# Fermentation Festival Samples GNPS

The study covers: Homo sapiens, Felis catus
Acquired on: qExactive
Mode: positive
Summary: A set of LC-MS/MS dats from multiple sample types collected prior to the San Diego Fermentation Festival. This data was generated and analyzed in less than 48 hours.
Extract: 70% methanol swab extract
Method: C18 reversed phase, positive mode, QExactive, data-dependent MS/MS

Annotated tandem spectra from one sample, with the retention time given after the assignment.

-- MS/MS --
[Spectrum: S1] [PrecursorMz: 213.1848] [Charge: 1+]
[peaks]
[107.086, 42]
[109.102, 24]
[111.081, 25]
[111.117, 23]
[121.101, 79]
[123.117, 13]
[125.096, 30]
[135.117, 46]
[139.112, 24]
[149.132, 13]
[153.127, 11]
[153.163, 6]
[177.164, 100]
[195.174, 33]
Level 3: C13H24O2 | [M+H]+ | delta-Tridecalactone or isomer | O1C(=O)CCCC1CCCCCCCC. Belongs to Organoheterocyclic compounds / Lactones. tR 7.0 min.
Peak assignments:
- 195.174: C13H23O+
- 177.164: C13H21+
- 153.127: C10H17O+
- 149.132: C11H17+
- 139.112: C9H15O+
- 135.117: C10H15+
- 125.096: C8H13O+
- 123.117: C9H15+
- 111.117: C8H15+
- 109.102: C8H13+
- 107.086: C8H11+

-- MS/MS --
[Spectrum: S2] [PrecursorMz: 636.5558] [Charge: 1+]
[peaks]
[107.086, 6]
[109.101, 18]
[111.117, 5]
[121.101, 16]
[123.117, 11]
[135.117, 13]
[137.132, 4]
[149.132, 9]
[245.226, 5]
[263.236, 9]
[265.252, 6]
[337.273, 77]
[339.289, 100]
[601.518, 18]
diacylglycerol; DG 18:1_18:2; C39H70O5; [M+NH4]+. tR 9.0 min.
Peak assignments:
- 601.518: C39H69O4+
- 339.289: C21H39O3+
- 337.273: C21H37O3+
- 265.252: C18H33O+
- 263.236: C18H31O+
- 245.226: C18H29+
- 149.132: C11H17+
- 137.132: C10H17+
- 135.117: C10H15+
- 123.117: C9H15+
- 111.117: C8H15+
- 109.101: C8H13+
- 107.086: C8H11+

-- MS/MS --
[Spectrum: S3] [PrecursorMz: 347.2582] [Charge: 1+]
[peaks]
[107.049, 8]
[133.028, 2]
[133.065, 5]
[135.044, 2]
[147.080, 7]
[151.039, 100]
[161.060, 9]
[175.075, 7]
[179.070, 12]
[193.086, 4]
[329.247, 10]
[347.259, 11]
[M+H]+ of Ginkgolic acid (C22H34O3); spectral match. CCCCCCC=CCCCCCCCc1cccc(O)c1C(=O)O The spectrum does not place double bonds or branches. (Benzene and substituted derivatives). tR 7.3 min.
Peak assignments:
- 347.259: C22H35O3+ precursor
- 329.247: C22H33O2+
- 193.086: C11H13O3+
- 179.070: C10H11O3+
- 175.075: C11H11O2+
- 161.060: C10H9O2+
- 151.039: C8H7O3+
- 147.080: C10H11O+
- 135.044: C8H7O2+
- 133.065: C9H9O+
- 133.028: C8H5O2+
- 107.049: C7H7O+

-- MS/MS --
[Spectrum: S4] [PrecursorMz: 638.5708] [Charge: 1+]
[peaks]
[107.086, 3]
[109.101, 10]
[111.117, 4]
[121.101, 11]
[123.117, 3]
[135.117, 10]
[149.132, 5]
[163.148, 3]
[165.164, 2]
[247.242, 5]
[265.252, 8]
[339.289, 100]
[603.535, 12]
Lipid: DG 18:1_18:1 (C39H72O5, [M+NH4]+). tR 9.4 min.
Peak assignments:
- 603.535: C39H71O4+
- 339.289: C21H39O3+
- 265.252: C18H33O+
- 247.242: C18H31+
- 149.132: C11H17+
- 135.117: C10H15+
- 111.117: C8H15+
- 109.101: C8H13+

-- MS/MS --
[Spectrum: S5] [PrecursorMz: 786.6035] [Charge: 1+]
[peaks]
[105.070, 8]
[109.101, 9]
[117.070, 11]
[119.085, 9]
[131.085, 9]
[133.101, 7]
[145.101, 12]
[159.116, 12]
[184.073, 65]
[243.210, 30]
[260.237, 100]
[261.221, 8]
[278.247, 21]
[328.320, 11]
[M+H]+ of PC 36:2, C44H84NO8P (rule-based lipid annotation). tR 7.8 min.
Peak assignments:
- 328.320: C20H42NO2+
- 278.247: C18H32NO+
- 261.221: C18H29O+
- 260.237: C18H30N+
- 243.210: C18H27+
- 184.073: C5H15NO4P+
- 159.116: C12H15+
- 145.101: C11H13+
- 133.101: C10H13+
- 131.085: C10H11+
- 119.085: C9H11+
- 117.070: C9H9+
- 109.101: C8H13+
- 105.070: C8H9+
